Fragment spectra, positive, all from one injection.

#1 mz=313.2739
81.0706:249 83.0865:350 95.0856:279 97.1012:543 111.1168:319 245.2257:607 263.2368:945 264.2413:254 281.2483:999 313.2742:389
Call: Composition C19H37O3+; not identified further. Estimated probability 1.00. Retention time: 529 s.
Peaks: m/z 81.0706 C6H9+ | m/z 83.0865 C6H11+ | m/z 95.0856 C7H11+ | m/z 97.1012 C7H13+ | m/z 111.1168 C8H15+ | m/z 245.2257 C18H29+ (CH8O3 lost) | m/z 263.2368 C18H31O+ (CH6O2 lost) | m/z 281.2483 C18H33O2+ (CH4O lost) | m/z 313.2742 C19H37O3+ precursor

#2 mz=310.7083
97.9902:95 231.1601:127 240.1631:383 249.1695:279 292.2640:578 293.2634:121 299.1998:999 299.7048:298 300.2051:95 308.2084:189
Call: Unknown. Retention time: 495 s.

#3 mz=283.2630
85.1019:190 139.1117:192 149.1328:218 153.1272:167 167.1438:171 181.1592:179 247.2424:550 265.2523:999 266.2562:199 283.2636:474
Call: Composition C18H35O2+; not identified further. Estimated probability 1.00. Retention time: 490 s.
Peaks: m/z 85.1019 C6H13+ (C12H22O2 lost) | m/z 139.1117 C9H15O+ (C9H20O lost) | m/z 149.1328 C11H17+ (C7H18O2 lost) | m/z 153.1272 C10H17O+ (C8H18O lost) | m/z 167.1438 C11H19O+ (C7H16O lost) | m/z 181.1592 C12H21O+ (C6H14O lost) | m/z 247.2424 C18H31+ (2 H2O lost) | m/z 265.2523 C18H33O+ (H2O lost) | m/z 283.2636 C18H35O2+ precursor

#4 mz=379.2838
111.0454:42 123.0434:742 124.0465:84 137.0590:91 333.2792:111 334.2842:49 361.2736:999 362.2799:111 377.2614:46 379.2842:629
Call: C23H39O4+; most likely C23H38O4 as [M+H]+. No structure assigned. Estimated probability 0.97. Retention time: 484 s.
Candidates for C23H38O4 [M+H]+, with the chance of each: 17-(3,5-dihydroxyphenyl)heptadecanoic acid, O=C(O)CCCCCCCCCCCCCCCCc1cc(O)cc(O)c1 (in silico), p=0.10 | not listed, p=0.90
Peaks: m/z 123.0434 C7H7O2+ | m/z 137.0590 C8H9O2+ | m/z 333.2792 C22H37O2+ (CH2O2 lost) | m/z 361.2736 C23H37O3+ (H2O lost) | m/z 379.2842 C23H39O4+ precursor

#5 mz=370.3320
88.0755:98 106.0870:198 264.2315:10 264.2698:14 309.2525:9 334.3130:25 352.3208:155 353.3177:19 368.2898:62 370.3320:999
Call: Composition C22H44NO3+; not identified further. Estimated probability 1.00. Retention time: 524 s.
Peaks: m/z 88.0755 C4H10NO+ | m/z 106.0870 C4H12NO2+ | m/z 352.3208 C22H42NO2+ (H2O lost) | m/z 370.3320 C22H44NO3+ precursor

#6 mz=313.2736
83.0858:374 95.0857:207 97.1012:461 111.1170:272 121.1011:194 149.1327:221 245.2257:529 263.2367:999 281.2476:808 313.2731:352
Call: Composition C19H37O3+; not identified further. Estimated probability 1.00. Retention time: 528 s.
Peaks: m/z 83.0858 C6H11+ | m/z 95.0857 C7H11+ | m/z 97.1012 C7H13+ | m/z 111.1170 C8H15+ | m/z 121.1011 C9H13+ (C10H24O3 lost) | m/z 149.1327 C11H17+ (C8H20O3 lost) | m/z 245.2257 C18H29+ (CH8O3 lost) | m/z 263.2367 C18H31O+ (CH6O2 lost) | m/z 281.2476 C18H33O2+ (CH4O lost) | m/z 313.2731 C19H37O3+ precursor

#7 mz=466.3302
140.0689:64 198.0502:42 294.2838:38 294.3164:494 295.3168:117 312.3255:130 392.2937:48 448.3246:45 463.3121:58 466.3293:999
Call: Composition C23H49NO6P+; not identified further. Likely class: Glycerophospholipids. Estimated probability 0.98. Retention time: 502 s.
Peaks: m/z 294.3164 C20H40N+ (C3H9O6P lost) | m/z 312.3255 C20H42NO+ (C3H7O5P lost) | m/z 392.2937 C20H43NO4P+ (C3H6O2 lost) | m/z 466.3293 C23H49NO6P+ precursor

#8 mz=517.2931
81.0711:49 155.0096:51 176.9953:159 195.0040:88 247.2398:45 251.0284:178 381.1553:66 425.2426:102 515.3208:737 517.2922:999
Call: No confident match or formula. Retention time: 482 s.

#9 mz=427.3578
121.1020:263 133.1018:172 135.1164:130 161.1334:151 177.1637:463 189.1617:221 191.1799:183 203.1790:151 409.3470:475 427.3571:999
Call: Composition C29H47O2+; not identified further. Estimated probability 1.00. Retention time: 485 s.
Peaks: m/z 121.1020 C9H13+ | m/z 133.1018 C10H13+ | m/z 135.1164 C10H15+ | m/z 161.1334 C12H17+ | m/z 177.1637 C13H21+ | m/z 191.1799 C14H23+ | m/z 203.1790 C15H23+ | m/z 409.3470 C29H45O+ (H2O lost) | m/z 427.3571 C29H47O2+ precursor

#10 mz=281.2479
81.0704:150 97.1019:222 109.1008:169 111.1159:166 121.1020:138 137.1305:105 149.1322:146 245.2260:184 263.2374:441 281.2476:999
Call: Composition C18H33O2+; not identified further. Estimated probability 0.99. Retention time: 529 s.
Peaks: m/z 81.0704 C6H9+ | m/z 97.1019 C7H13+ (C11H20O2 lost) | m/z 109.1008 C8H13+ (C10H20O2 lost) | m/z 111.1159 C8H15+ (C10H18O2 lost) | m/z 121.1020 C9H13+ (C9H20O2 lost) | m/z 149.1322 C11H17+ (C7H16O2 lost) | m/z 245.2260 C18H29+ (2 H2O lost) | m/z 263.2374 C18H31O+ (H2O lost) | m/z 281.2476 C18H33O2+ precursor

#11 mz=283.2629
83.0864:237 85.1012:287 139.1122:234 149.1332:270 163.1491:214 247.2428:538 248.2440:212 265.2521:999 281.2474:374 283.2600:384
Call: Composition C18H35O2+; not identified further. Estimated probability 1.00. Retention time: 487 s.
Peaks: m/z 83.0864 C6H11+ | m/z 85.1012 C6H13+ (C12H22O2 lost) | m/z 139.1122 C9H15O+ (C9H20O lost) | m/z 149.1332 C11H17+ (C7H18O2 lost) | m/z 247.2428 C18H31+ (2 H2O lost) | m/z 265.2521 C18H33O+ (H2O lost) | m/z 283.2600 C18H35O2+ precursor

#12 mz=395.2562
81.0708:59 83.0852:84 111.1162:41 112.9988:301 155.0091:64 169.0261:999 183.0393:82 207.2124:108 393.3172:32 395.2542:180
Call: Unknown. Retention time: 481 s.

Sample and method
Source: Mus musculus
Mass spectrometer: maXis
Study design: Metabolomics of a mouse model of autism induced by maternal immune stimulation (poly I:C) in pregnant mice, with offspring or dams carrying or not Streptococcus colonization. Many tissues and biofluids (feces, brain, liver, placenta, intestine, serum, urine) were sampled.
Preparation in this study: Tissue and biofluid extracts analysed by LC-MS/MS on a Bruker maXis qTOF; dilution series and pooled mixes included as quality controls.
This injection: treatment: poly I:C, no Streptococcus; material: cecum
Data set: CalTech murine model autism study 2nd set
